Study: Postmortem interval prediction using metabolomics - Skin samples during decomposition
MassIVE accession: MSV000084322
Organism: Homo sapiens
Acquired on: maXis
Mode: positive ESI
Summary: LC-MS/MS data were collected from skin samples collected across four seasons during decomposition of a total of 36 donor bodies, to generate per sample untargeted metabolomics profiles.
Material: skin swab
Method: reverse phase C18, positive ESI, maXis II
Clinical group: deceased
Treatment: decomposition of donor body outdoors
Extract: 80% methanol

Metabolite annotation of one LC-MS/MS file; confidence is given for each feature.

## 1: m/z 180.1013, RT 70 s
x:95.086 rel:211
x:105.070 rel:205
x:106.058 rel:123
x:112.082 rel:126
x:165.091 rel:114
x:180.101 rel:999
Ion formula C10H14NO2+; adduct and structure open. Confidence 0.99.
Peak formulas, by exact mass: 180.101 C10H14NO2+ precursor; 105.070 C8H9+ (loss of C2H5NO2); 95.086 C7H11+ (loss of C3H3NO2)

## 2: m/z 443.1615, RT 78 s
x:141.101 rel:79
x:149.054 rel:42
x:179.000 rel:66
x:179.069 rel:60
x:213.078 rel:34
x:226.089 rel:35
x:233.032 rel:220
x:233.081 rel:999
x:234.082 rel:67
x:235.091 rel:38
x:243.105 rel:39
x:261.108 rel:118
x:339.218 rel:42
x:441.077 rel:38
Ion formula C22H28NaO8+; adduct and structure open. Confidence 0.98.
Peak formulas, by exact mass: 261.108 C13H18NaO4+
Candidates for C11H14O4 [2M+Na]+, with the chance of each: Methylxanthoxylin, COc1cc(OC)c(C(C)=O)c(O)c1C: 0.24; COC1=CC(=O)C(C)=C(CC(C)O)C1=O: 0.03; not listed: 0.73

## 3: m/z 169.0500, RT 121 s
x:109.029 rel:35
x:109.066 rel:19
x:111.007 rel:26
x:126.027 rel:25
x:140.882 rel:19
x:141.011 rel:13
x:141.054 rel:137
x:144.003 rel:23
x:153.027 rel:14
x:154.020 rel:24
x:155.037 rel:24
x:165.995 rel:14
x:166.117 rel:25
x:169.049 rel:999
C8H9O4+; most likely C8H8O4 as [M+H]+. No structure assigned. Confidence 0.91.
Peak formulas, by exact mass: 169.049 C8H9O4+ precursor; 141.054 C7H9O3+ (loss of CO); 111.007 C5H3O3+ (loss of C3H6O); 109.029 C6H5O2+ (loss of C2H4O2)
Candidates for C8H8O4 [M+H]+, with the chance of each: 2,6-Dimethoxyquinone, COC1=CC(=O)C=C(OC)C1=O: 0.29; (4-methoxy-6-oxocyclohexa-1,3-dien-1-yl) formate, COC1=CC=C(OC=O)C(=O)C1: 0.06; not listed: 0.65

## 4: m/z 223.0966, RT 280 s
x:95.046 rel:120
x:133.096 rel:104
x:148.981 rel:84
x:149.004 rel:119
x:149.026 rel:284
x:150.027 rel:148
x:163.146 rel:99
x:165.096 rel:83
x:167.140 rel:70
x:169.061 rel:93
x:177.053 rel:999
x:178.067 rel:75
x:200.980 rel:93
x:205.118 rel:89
Ion formula C12H15O4+; adduct and structure open. Confidence 0.95.
Peak formulas, by exact mass: 177.053 C10H9O3+ (loss of C2H6O)
Candidates for C12H14O4 [M+H]+, with the chance of each: Diethyl phthalate, CCOC(=O)c1ccccc1C(=O)OCC: 0.39; ethyl 3-(2,4-dihydroxy-3-methylphenyl)prop-2-enoate, CCOC(=O)C=Cc1ccc(O)c(C)c1O: 0.08; not listed: 0.53

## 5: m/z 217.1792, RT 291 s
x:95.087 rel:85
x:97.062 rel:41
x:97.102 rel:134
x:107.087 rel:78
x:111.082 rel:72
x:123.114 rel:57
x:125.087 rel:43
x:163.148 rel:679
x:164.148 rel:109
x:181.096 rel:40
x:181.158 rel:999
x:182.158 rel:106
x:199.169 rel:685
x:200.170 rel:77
C12H25O3+; most likely C12H24O3 as [M+H]+. No structure assigned. Confidence 0.91.
Peak formulas, by exact mass: 199.169 C12H23O2+ (loss of H2O); 181.158 C12H21O+ (loss of 2 H2O); 163.148 C12H19+ (loss of 3 H2O); 111.082 C7H11O+; 107.087 C8H11+; 97.102 C7H13+; 95.087 C7H11+

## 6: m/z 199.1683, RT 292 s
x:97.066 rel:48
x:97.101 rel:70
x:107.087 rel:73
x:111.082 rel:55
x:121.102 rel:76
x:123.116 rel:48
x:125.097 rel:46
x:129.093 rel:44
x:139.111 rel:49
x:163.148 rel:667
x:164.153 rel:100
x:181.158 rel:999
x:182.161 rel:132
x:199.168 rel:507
Putatively gamma-Dodecalactone (C12H22O2, [M+H]+): CCCCCCCCC1CCC(=O)O1. Compound class: Lactones. May be an in-source fragment of 5.
Peak formulas, by exact mass: 199.168 C12H23O2+ precursor; 181.158 C12H21O+ (loss of H2O); 163.148 C12H19+ (loss of 2 H2O); 139.111 C9H15O+ (loss of C3H8O); 129.093 C7H13O2+ (*CCCC1CCC(=O)O1); 125.097 C8H13O+ (loss of C4H10O); 123.116 C9H15+ (loss of C3H8O2); 121.102 C9H13+ (loss of C3H10O2); 111.082 C7H11O+ (loss of C5H12O); 107.087 C8H11+ (loss of C4H12O2); 97.101 C7H13+

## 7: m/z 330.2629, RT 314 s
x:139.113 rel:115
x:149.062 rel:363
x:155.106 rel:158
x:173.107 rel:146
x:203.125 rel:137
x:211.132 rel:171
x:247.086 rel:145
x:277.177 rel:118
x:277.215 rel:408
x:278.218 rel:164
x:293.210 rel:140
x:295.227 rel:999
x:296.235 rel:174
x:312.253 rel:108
Ion formula C18H36NO4+; adduct and structure open. Confidence 0.97.
Peak formulas, by exact mass: 312.253 C18H34NO3+ (loss of H2O); 295.227 C18H31O3+ (loss of H2O + NH3); 277.215 C18H29O2+ (loss of 2 H2O + NH3); 155.106 C9H15O2+; 149.062 C9H9O2+; 139.113 C9H15O+

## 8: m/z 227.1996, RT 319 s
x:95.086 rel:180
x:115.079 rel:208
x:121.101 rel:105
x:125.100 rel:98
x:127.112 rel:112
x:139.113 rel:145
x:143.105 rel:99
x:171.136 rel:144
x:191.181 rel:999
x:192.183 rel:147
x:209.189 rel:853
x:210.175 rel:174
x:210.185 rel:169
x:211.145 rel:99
C14H27O2+; most likely C14H26O2 as [M+H]+. No structure assigned. Class: Lactones. Confidence 0.91.
Peak formulas, by exact mass: 209.189 C14H25O+ (loss of H2O); 191.181 C14H23+ (loss of 2 H2O); 139.113 C9H15O+ (loss of C5H12O); 127.112 C8H15O+; 121.101 C9H13+; 95.086 C7H11+
Candidates for C14H26O2 [M+H]+, with the chance of each: delta-Tetradecalactone, CCCCCCCCCC1CCCC(=O)O1: 0.24; gamma-Tetradecalactone, CCCCCCCCCCC1CCC(=O)O1: 0.09; 5-(5-methylnonyl)oxolan-2-one, CCCCC(C)CCCCC1CCC(=O)O1: 0.07; 10-pentyloxecan-2-one, CCCCCC1CCCCCCCC(=O)O1: 0.04; not listed: 0.56

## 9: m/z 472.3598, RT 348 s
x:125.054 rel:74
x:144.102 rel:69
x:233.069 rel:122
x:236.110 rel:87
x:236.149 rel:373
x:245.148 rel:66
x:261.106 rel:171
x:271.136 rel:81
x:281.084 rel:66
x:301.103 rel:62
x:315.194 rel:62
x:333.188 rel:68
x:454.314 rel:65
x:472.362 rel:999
Fragments are those of a lyso-DGTS or lyso-DGTA betaine lipid. Mass fits LDGTS 16:1, C26H49NO6, as [M+H]+.
Peak formulas, by exact mass: 472.362 C26H50NO6+ precursor; 236.149 C10H22NO5+; 144.102 C7H14NO2+

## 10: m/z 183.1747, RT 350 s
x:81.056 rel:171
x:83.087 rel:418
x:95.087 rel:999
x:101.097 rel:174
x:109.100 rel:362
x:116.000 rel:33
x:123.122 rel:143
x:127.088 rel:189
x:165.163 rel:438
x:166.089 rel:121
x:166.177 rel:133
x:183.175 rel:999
Ion formula C12H23O+; adduct and structure open. Confidence 1.00.
Peak formulas, by exact mass: 183.175 C12H23O+ precursor; 165.163 C12H21+ (loss of H2O); 109.100 C8H13+ (loss of C4H10O); 101.097 C6H13O+ (loss of C6H10); 95.087 C7H11+ (loss of C5H12O); 83.087 C6H11+

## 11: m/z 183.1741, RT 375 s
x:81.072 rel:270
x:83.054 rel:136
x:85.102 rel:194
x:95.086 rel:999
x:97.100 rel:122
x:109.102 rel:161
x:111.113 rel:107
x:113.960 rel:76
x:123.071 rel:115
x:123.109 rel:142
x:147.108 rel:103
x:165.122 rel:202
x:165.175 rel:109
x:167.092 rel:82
C12H23O+; most likely C12H22O as [M+H]+. No structure assigned. Confidence 0.93.
Peak formulas, by exact mass: 109.102 C8H13+ (loss of C4H10O); 97.100 C7H13+ (loss of C5H10O); 95.086 C7H11+ (loss of C5H12O); 85.102 C6H13+ (loss of C6H10O)
Candidates for C12H22O [M+H]+, with the chance of each: Geosmin, CC1CCCC2(C)CCCCC12O: 0.38; 2,6,6-trimethyl-1-oxaspiro[4.5]decane, CC1CCC2(CCCCC2(C)C)O1: 0.06; 8,8a-Dimethyl-2,3,4,4a,5,6,7,8-octahydro-1H-naphthalen-1-ol, CC1CCCC2CCCC(O)C12C: 0.04; not listed: 0.52

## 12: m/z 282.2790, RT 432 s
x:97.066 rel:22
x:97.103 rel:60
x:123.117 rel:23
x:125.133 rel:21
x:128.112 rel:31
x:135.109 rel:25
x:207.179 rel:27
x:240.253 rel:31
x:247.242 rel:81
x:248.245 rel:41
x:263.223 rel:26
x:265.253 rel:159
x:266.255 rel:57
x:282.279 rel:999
Ion formula C18H36NO+; adduct and structure open. Confidence 0.98.
Peak formulas, by exact mass: 282.279 C18H36NO+ precursor; 265.253 C18H33O+ (loss of NH3); 247.242 C18H31+ (loss of H2O + NH3); 125.133 C9H17+; 123.117 C9H15+; 97.103 C7H13+; 97.066 C6H9O+
